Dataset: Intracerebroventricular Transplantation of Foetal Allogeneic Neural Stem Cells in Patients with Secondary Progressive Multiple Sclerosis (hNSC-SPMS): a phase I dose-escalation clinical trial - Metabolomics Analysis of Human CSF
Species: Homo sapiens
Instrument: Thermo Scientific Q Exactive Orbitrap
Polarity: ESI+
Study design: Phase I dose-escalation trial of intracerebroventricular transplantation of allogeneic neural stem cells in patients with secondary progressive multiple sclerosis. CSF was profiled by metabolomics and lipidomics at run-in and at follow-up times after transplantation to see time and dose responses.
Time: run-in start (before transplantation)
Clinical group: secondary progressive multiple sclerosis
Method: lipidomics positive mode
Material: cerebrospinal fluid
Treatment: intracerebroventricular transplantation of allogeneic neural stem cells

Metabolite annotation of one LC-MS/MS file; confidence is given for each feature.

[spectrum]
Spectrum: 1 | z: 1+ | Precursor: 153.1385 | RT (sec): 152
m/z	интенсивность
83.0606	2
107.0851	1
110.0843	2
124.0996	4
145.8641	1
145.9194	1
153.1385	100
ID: Ion formula C9H17N2+; adduct and structure open.
Peak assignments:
- 83.0606 C4H7N2+ loss of C5H10
- 107.0851 C8H11+ loss of CH6N2
- 153.1385 C9H17N2+ precursor

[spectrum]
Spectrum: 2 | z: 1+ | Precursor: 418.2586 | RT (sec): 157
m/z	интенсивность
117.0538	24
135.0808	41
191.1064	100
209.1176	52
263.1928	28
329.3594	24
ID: C24H36NO5+; most likely C24H32O5 as [M+NH4]+. No structure assigned. Likely class: Benzene and substituted derivatives.
Peak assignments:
- 135.0808 C9H11O+
- 191.1064 C12H15O2+
- 209.1176 C12H17O3+
Ranked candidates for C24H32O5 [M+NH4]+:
- CCCOCC(O)COc1ccc(C(C)(C)c2ccc(OCC3CO3)cc2)cc1: 0.27
- CC(C)OCC(O)COc1ccc(C(C)(C)c2ccc(OCC3CO3)cc2)cc1 (in silico): 0.16
- something else: 0.57

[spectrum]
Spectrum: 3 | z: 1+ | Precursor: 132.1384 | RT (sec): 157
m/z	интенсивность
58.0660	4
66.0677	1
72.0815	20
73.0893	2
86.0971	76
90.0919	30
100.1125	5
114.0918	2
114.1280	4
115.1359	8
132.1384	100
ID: Ion formula C7H18NO+; adduct and structure open. Likely class: Organonitrogen compounds.
Peak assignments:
- 58.0660 C3H8N+ loss of C4H10O
- 72.0815 C4H10N+ loss of C3H8O
- 86.0971 C5H12N+ loss of C2H6O
- 90.0919 C4H12NO+ loss of C3H6
- 100.1125 C6H14N+ loss of CH4O
- 114.1280 C7H16N+ loss of H2O
- 132.1384 C7H18NO+ precursor

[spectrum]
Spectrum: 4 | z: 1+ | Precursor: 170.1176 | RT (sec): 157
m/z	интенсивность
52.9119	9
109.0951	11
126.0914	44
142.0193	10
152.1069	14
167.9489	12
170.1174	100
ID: Ion formula C9H16NO2+; adduct and structure open.
Peak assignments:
- 126.0914 C7H12NO+ loss of C2H4O
- 152.1069 C9H14NO+ loss of H2O
- 170.1174 C9H16NO2+ precursor

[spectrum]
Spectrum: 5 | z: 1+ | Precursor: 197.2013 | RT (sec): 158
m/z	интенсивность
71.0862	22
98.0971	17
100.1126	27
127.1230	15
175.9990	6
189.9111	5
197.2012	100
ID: Ion formula C12H25N2+; adduct and structure open.
Peak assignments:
- 71.0862 C5H11+ loss of C7H14N2
- 98.0971 C6H12N+ loss of C6H13N
- 100.1126 C6H14N+ loss of C6H11N
- 127.1230 C7H15N2+ loss of C5H10
- 197.2012 C12H25N2+ precursor

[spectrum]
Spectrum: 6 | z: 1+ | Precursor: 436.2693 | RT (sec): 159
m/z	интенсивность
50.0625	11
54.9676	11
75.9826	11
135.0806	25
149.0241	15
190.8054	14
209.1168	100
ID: C24H38NO6+; most likely C24H34O6 as [M+NH4]+. No structure assigned. Likely class: Benzene and substituted derivatives.
Peak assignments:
- 135.0806 C9H11O+
- 149.0241 C8H5O3+
- 209.1168 C12H17O3+
Ranked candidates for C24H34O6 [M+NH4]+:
- CC(C)OCC(O)COc1ccc(C(C)(C)c2ccc(OCC(O)CO)cc2)cc1: 0.45
- something else: 0.55

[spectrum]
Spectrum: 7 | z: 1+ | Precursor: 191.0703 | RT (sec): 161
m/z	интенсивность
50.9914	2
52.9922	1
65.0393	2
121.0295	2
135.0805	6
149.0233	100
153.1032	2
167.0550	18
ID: Ion formula C11H11O3+; adduct and structure open.
Peak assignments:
- 135.0805 C9H11O+ loss of C2O2
- 149.0233 C8H5O3+ loss of C3H6

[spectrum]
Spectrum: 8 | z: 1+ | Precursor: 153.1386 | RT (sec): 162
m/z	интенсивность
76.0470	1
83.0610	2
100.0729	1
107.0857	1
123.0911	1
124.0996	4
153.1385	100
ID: Ion formula C9H17N2+; adduct and structure open.
Peak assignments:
- 83.0610 C4H7N2+ loss of C5H10
- 107.0857 C8H11+ loss of CH6N2
- 123.0911 C7H11N2+ loss of C2H6
- 153.1385 C9H17N2+ precursor

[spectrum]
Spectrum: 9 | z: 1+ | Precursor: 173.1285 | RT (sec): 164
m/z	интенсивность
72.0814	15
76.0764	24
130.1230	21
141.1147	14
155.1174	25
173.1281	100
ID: Ion formula C8H17N2O2+; adduct and structure open.
Peak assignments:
- 72.0814 C4H10N+ loss of C4H7NO2
- 76.0764 C3H10NO+ loss of C5H7NO
- 130.1230 C7H16NO+ loss of HNCO
- 155.1174 C8H15N2O+ loss of H2O
- 173.1281 C8H17N2O2+ precursor

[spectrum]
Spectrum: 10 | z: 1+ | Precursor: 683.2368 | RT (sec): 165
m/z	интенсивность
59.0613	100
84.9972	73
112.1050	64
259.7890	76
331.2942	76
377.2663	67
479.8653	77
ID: No annotation.

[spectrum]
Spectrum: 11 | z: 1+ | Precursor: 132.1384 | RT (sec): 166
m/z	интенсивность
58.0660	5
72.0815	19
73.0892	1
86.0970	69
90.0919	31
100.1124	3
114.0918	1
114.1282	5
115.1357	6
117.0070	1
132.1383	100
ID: Ion formula C7H18NO+; adduct and structure open. Likely class: Organonitrogen compounds.
Peak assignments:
- 58.0660 C3H8N+ loss of C4H10O
- 72.0815 C4H10N+ loss of C3H8O
- 86.0970 C5H12N+ loss of C2H6O
- 90.0919 C4H12NO+ loss of C3H6
- 100.1124 C6H14N+ loss of CH4O
- 114.1282 C7H16N+ loss of H2O
- 132.1383 C7H18NO+ precursor

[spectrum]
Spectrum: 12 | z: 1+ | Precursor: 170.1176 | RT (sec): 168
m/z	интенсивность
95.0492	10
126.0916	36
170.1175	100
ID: Ion formula C9H16NO2+; adduct and structure open.
Peak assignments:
- 95.0492 C6H7O+ loss of C3H9NO
- 126.0916 C7H12NO+ loss of C2H4O
- 170.1175 C9H16NO2+ precursor

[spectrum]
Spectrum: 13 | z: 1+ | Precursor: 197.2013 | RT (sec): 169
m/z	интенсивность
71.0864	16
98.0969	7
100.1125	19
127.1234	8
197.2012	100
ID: Ion formula C12H25N2+; adduct and structure open.
Peak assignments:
- 71.0864 C5H11+ loss of C7H14N2
- 98.0969 C6H12N+ loss of C6H13N
- 100.1125 C6H14N+ loss of C6H11N
- 127.1234 C7H15N2+ loss of C5H10
- 197.2012 C12H25N2+ precursor

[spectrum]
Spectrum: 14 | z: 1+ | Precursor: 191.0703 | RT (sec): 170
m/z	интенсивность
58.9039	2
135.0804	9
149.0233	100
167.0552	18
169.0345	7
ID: Ion formula C11H11O3+; adduct and structure open.
Peak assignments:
- 135.0804 C9H11O+ loss of C2O2
- 149.0233 C8H5O3+ loss of C3H6
Ranked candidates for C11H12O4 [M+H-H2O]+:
- 2-propoxycarbonylbenzoic acid, CCCOC(=O)c1ccccc1C(=O)O: 0.40
- something else: 0.60

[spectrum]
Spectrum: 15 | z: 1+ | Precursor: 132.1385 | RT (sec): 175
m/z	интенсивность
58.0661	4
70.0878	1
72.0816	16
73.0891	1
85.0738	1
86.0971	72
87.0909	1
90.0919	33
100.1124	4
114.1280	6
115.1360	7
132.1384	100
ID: Ion formula C7H18NO+; adduct and structure open. Likely class: Organonitrogen compounds.
Peak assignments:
- 58.0661 C3H8N+ loss of C4H10O
- 72.0816 C4H10N+ loss of C3H8O
- 86.0971 C5H12N+ loss of C2H6O
- 90.0919 C4H12NO+ loss of C3H6
- 100.1124 C6H14N+ loss of CH4O
- 114.1280 C7H16N+ loss of H2O
- 132.1384 C7H18NO+ precursor

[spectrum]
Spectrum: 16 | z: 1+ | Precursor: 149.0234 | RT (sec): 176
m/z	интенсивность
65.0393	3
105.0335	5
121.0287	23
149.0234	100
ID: Ion formula C8H5O3+; adduct and structure open.
Peak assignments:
- 65.0393 C5H5+ loss of C3O3
- 105.0335 C7H5O+ loss of CO2
- 121.0287 C7H5O2+ loss of CO
- 149.0234 C8H5O3+ precursor

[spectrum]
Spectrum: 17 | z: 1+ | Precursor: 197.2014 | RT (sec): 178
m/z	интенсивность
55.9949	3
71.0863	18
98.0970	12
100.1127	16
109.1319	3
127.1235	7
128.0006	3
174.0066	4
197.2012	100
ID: Ion formula C12H25N2+; adduct and structure open.
Peak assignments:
- 71.0863 C5H11+ loss of C7H14N2
- 98.0970 C6H12N+ loss of C6H13N
- 100.1127 C6H14N+ loss of C6H11N
- 127.1235 C7H15N2+ loss of C5H10
- 197.2012 C12H25N2+ precursor

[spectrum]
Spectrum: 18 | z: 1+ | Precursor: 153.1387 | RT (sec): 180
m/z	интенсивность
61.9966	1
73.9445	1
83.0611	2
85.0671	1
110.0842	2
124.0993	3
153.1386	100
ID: Ion formula C9H17N2+; adduct and structure open.
Peak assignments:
- 83.0611 C4H7N2+ loss of C5H10
- 153.1386 C9H17N2+ precursor
